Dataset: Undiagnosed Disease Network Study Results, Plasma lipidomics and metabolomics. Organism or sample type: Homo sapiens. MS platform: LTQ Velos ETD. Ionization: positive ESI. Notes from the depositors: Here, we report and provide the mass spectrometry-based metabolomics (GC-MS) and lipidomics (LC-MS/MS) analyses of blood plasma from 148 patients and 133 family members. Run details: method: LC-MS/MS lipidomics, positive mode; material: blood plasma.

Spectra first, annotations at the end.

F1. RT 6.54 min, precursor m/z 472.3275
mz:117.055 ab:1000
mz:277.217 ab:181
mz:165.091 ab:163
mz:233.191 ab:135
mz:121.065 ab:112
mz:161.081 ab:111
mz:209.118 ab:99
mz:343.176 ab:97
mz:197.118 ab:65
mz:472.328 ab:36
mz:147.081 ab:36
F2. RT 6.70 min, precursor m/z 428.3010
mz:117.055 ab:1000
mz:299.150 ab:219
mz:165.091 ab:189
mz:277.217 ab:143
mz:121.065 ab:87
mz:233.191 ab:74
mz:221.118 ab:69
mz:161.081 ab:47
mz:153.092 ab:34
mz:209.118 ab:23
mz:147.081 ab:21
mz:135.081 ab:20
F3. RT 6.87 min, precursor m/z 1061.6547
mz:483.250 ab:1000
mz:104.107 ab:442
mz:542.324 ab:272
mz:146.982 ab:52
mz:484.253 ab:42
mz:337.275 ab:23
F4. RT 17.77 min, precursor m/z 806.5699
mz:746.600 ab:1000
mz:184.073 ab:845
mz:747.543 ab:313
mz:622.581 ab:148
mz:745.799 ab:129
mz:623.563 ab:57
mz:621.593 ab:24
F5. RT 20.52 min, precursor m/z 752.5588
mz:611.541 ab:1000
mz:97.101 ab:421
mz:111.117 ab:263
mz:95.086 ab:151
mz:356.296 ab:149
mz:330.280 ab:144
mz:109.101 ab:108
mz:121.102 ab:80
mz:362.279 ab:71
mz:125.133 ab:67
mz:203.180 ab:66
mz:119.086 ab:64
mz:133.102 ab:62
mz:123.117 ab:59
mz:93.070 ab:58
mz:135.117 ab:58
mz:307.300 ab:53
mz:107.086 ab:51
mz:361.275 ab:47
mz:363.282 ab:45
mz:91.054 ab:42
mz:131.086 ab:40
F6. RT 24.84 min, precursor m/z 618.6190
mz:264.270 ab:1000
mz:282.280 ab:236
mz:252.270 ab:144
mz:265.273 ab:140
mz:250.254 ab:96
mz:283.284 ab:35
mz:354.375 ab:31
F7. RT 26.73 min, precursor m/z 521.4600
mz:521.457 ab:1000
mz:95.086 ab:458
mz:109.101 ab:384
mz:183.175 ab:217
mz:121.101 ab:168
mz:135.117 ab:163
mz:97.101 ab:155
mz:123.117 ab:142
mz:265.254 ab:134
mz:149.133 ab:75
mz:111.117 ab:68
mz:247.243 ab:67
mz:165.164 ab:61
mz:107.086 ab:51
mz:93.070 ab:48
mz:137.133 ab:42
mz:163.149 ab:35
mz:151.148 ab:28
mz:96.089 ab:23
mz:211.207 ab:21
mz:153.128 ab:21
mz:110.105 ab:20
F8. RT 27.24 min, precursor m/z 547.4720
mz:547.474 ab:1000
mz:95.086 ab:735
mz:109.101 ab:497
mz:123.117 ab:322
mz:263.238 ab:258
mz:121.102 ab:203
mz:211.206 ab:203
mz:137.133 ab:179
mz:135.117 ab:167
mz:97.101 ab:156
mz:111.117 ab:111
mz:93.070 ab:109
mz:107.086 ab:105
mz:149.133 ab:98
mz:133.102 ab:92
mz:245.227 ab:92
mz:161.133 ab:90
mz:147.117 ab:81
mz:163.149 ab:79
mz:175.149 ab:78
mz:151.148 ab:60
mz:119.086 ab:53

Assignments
F1 (472.3275): Ion C25H46NO7+, likely [M+NH4]+ of C25H42O7; structure open. Class: Benzene and substituted derivatives.
Possible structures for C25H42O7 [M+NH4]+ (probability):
- COC(=O)COCCOCCOCCOCCOc1ccc(C(C)(C)CC(C)(C)C)cc1 (in silico) 21%
- CCCCCCCCc1ccc(OCCOCCOCCOCCOCC(=O)OC)cc1 4%
- something else 75%
Peak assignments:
- 472.328 C25H46NO7+ precursor
- 343.176 C17H27O7+ (C8H19N lost)
- 277.217 C18H29O2+ (C7H17NO5 lost)
- 233.191 C16H25O+
- 209.118 C12H17O3+
- 197.118 C11H17O3+
- 165.091 C10H13O2+
- 161.081 C7H13O4+
- 121.065 C8H9O+
- 117.055 C5H9O3+
F2 (428.3010): Ion formula C23H42NO6+; adduct and structure open. Class: Benzene and substituted derivatives. (p = 1.00).
Peak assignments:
- 299.150 C15H23O6+ (C8H19N lost)
- 277.217 C18H29O2+ (C5H13NO4 lost)
- 233.191 C16H25O+ (C7H17NO5 lost)
- 221.118 C13H17O3+
- 165.091 C10H13O2+
- 161.081 C7H13O4+
- 121.065 C8H9O+
- 117.055 C5H9O3+
F3 (1061.6547): Ion formula C52H100N2NaO14P2+; adduct and structure open. Class: Glycerophospholipids. (p = 0.91).
Peak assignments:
- 146.982 C2H5NaO4P+
- 104.107 C5H14NO+
F4 (806.5699): PC 38:6, C46H80NO8P, [M+H]+; phosphatidylcholine by its class-specific fragments.
Peak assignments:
- 623.563 C39H75O5+ (C7H6NO3P lost)
- 622.581 C39H76NO4+ (C7H5O4P lost)
- 184.073 C5H15NO4P+
F5 (752.5588): Lipid PE O-38:5 (C43H78NO7P, [M+H]+); chains and positions are not fixed.
Peak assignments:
- 611.541 C41H71O3+ (C2H8NO4P lost)
- 361.275 C23H37O3+
- 356.296 C24H38NO+
- 330.280 C22H36NO+
- 307.300 C21H39O+
- 203.180 C15H23+
- 135.117 C10H15+
- 133.102 C10H13+
- 125.133 C9H17+
- 123.117 C9H15+
- 121.102 C9H13+
- 119.086 C9H11+
- 111.117 C8H15+
- 109.101 C8H13+
- 107.086 C8H11+
- 97.101 C7H13+
- 95.086 C7H11+
- 93.070 C7H9+
- 91.054 C7H7+
F6 (618.6190): Ion formula C41H80NO2+; adduct and structure open. Class: Sphingolipids.
Peak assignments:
- 282.280 C18H36NO+
- 264.270 C18H34N+
- 252.270 C17H34N+
- 250.254 C17H32N+
F7 (521.4600): Ion C33H61O4+, likely [M+H-H2O]+ of C33H62O5; structure open. Class: Glycerolipids.
Peak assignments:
- 521.457 C33H61O4+ precursor
- 265.254 C18H33O+
- 247.243 C18H31+
- 211.207 C14H27O+
- 183.175 C12H23O+
- 165.164 C12H21+
- 163.149 C12H19+
- 153.128 C10H17O+
- 151.148 C11H19+
- 149.133 C11H17+
- 137.133 C10H17+
- 135.117 C10H15+
- 123.117 C9H15+
- 121.101 C9H13+
- 111.117 C8H15+
- 109.101 C8H13+
- 107.086 C8H11+
- 97.101 C7H13+
- 95.086 C7H11+
- 93.070 C7H9+
F8 (547.4720): Ion formula C35H63O4+; adduct and structure open. Class: Glycerolipids. (p = 0.97).
Peak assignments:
- 547.474 C35H63O4+ precursor
- 263.238 C18H31O+
- 245.227 C18H29+
- 211.206 C14H27O+
- 175.149 C13H19+
- 163.149 C12H19+
- 161.133 C12H17+
- 151.148 C11H19+
- 149.133 C11H17+
- 147.117 C11H15+
- 137.133 C10H17+
- 135.117 C10H15+
- 133.102 C10H13+
- 123.117 C9H15+
- 121.102 C9H13+
- 119.086 C9H11+
- 111.117 C8H15+
- 109.101 C8H13+
- 107.086 C8H11+
- 97.101 C7H13+
- 95.086 C7H11+
- 93.070 C7H9+
